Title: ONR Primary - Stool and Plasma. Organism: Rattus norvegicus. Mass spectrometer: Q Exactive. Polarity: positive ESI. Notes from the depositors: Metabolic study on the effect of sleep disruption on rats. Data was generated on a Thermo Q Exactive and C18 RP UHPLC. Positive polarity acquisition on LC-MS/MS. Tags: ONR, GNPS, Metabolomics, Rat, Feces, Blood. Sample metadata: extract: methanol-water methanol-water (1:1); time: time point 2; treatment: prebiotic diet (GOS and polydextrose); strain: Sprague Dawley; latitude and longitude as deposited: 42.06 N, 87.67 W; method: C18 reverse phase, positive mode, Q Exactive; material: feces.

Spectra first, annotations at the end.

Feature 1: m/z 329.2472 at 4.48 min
81.0704 13 C6H9+
93.0703 14 C7H9+
95.0860 17 C7H11+
105.0703 11 C8H9+
107.0858 21 C8H11+
109.1014 16 C8H13+
119.0857 13 C9H11+
121.1013 22 C9H13+
133.1014 16 C10H13+ (C12H20O2 lost)
135.1167 21 C10H15+ (C12H18O2 lost)
145.1011 19 C11H13+ (C11H20O2 lost)
147.1167 31 C11H15+ (C11H18O2 lost)
149.1326 17 C11H17+ (C11H16O2 lost)
159.1169 22 C12H15+ (C10H18O2 lost)
161.1323 40 C12H17+ (C10H16O2 lost)
173.1324 22 C13H17+ (C9H16O2 lost)
175.1481 24 C13H19+ (C9H14O2 lost)
253.1954 16 C19H25+ (C3H8O2 lost)
255.2104 85 C19H27+ (C3H6O2 lost)
293.2252 12
311.2365 26 C22H31O+ (H2O lost)
329.2468 100 precursor
Feature 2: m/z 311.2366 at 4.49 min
81.0704 5 C6H9+
95.0859 9 C7H11+
107.0859 6 C8H11+
109.1014 6 C8H13+
133.1013 7 C10H13+ (C12H18O lost)
145.1011 10 C11H13+ (C11H18O lost)
147.1165 10 C11H15+ (C11H16O lost)
157.1010 4 C12H13+ (C10H18O lost)
159.1168 7 C12H15+ (C10H16O lost)
185.1327 7 C14H17+ (C8H14O lost)
187.1477 7 C14H19+ (C8H12O lost)
199.1479 8 C15H19+ (C7H12O lost)
201.1637 13 C15H21+ (C7H10O lost)
211.1473 4
217.1582 21 C15H21O+ (C7H10 lost)
241.1947 16 C18H25+ (C4H6O lost)
251.1794 5 C19H23+ (C3H8O lost)
253.1948 45 C19H25+ (C3H6O lost)
254.1979 5
283.2419 5 C21H31+ (CO lost)
293.2263 27 C22H29+ (H2O lost)
311.2365 100 precursor
Feature 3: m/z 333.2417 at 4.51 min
81.0704 26 C6H9+
93.0702 18 C7H9+
95.0859 24 C7H11+
105.0701 31 C8H9+
107.0858 46 C8H11+
109.1014 31 C8H13+
119.0855 20 C9H11+
121.1014 23 C9H13+
133.1012 23 C10H13+
135.1168 22 C10H15+ (C11H18O3 lost)
145.1011 20 C11H13+ (C10H20O3 lost)
147.1166 92 C11H15+ (C10H18O3 lost)
159.1166 28 C12H15+ (C9H18O3 lost)
161.1324 22 C12H17+ (C9H16O3 lost)
173.1325 18 C13H17+ (C8H16O3 lost)
255.2107 20 C19H27+ (C2H6O3 lost)
279.2103 16 C21H27+ (3 H2O lost)
287.2007 19 C19H27O2+ (C2H6O lost)
297.2207 49 C21H29O+ (2 H2O lost)
303.2317 22 C20H31O2+ (CH2O lost)
315.2314 79 C21H31O2+ (H2O lost)
333.2423 100 precursor
Feature 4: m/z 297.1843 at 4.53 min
81.0703 10 C6H9+
95.0860 11 C7H11+
107.0859 10 C8H11+ (C12H14O2 lost)
109.1014 14 C8H13+ (C12H12O2 lost)
131.0857 10 C10H11+ (C10H14O2 lost)
133.1012 10 C10H13+ (C10H12O2 lost)
143.0855 12 C11H11+ (C9H14O2 lost)
145.1011 25 C11H13+ (C9H12O2 lost)
150.0915 10
159.1166 11 C12H15+ (C8H10O2 lost)
171.1169 15 C13H15+ (C7H10O2 lost)
173.1324 22 C13H17+ (C7H8O2 lost)
185.1327 9 C14H17+ (C6H8O2 lost)
187.1487 13 C14H19+ (C6H6O2 lost)
197.1319 10 C15H17+ (C5H8O2 lost)
209.1326 89 C16H17+ (C4H8O2 lost)
224.1249 15
233.1304 12
237.1267 10 C17H17O+ (C3H8O lost)
251.1790 65 C19H23+ (CH2O2 lost)
279.2100 12
297.1847 100 precursor
Feature 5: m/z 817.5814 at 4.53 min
81.0705 6 C6H9+
93.0701 4
95.0861 4
107.0858 4
119.0857 3
133.1009 7 C10H13+
135.1170 5 C10H15+
145.1013 5 C11H13+
147.1167 6 C11H15+
149.1320 4
159.1167 20 C12H15+
161.1323 8 C12H17+
173.1319 5 C13H17+
175.1480 4 C13H19+
247.1684 4
313.2150 4
319.2421 6 C24H31+
337.2516 14
355.2626 100 C24H35O2+
356.2668 10
373.2733 41 C24H37O3+
374.2776 5

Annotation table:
1 (329.2472): Ion formula C22H33O2+; adduct and structure open.
2 (311.2366): Ion formula C22H31O+; adduct and structure open.
3 (333.2417): Likely formula C21H32O3 ([M+H]+, ion C21H33O3+).
Possible structures for C21H32O3 [M+H]+ (probability): Alfaxalone, CC(=O)C1CCC2C3CCC4CC(O)CCC4(C)C3C(=O)CC12C (0.30); CC(=O)C1=CCC2C3CCC4CC(O)C(O)CC4(C)C3CCC12C (0.13); 21-Hydroxypregnenolone, CC12CCC(O)CC1=CCC1C2CCC2(C)C(C(=O)CO)CCC12 (0.12); CC(=O)C1CCC2C3CC(O)=C4CC(O)CCC4(C)C3CCC12C (0.08); not listed (0.37)
4 (297.1843): Ion formula C20H25O2+; adduct and structure open.
5 (817.5814): Ion formula C48H81O10+; adduct and structure open.
Possible structures for C24H40O5 [2M+H]+ (probability): Muricholic acid, CC(CCC(=O)O)C1CCC2C3C(O)C(O)C4CC(O)CCC4(C)C3CCC12C (0.30); not listed (0.70)
